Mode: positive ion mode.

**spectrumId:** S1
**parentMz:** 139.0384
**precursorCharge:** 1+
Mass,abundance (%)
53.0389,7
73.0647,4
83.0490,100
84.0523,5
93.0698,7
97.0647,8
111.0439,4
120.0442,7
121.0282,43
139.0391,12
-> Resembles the [M+H-H2O]+ spectrum of 3,4-Dihydroxymandelic acid (O=C(O)C(O)c1ccc(O)c(O)c1, m/z 167.0339); the precursor differs by -CO. 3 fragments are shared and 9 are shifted. That gives C7H7O3+. The formula is firmer than the structure. Retention time: 4.2 min.
Assigned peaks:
- m/z 83.0490 C5H7O+ loss of C2O2
- m/z 111.0439 C6H7O2+ loss of CO
- m/z 121.0282 C7H5O2+ loss of H2O
- m/z 139.0391 C7H7O3+ precursor

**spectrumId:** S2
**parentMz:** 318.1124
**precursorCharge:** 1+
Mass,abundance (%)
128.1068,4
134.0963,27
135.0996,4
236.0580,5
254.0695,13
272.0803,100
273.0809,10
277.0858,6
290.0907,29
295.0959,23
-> No annotation. Retention time: 4.4 min.

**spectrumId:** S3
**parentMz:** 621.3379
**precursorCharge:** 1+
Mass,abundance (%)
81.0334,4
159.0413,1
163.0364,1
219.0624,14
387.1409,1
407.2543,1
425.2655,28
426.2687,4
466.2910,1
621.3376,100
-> Unknown. Retention time: 6.3 min.

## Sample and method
Species: Alternaria
Acquired on: Q Exactive
Preparation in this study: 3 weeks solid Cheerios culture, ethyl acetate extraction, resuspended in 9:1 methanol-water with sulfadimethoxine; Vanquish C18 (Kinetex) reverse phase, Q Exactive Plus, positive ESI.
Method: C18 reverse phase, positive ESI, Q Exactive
Material: fungal culture extract
Extract: ethyl acetate
Time: 3 weeks
Project: Chemical and Genetic Fungal Diversity
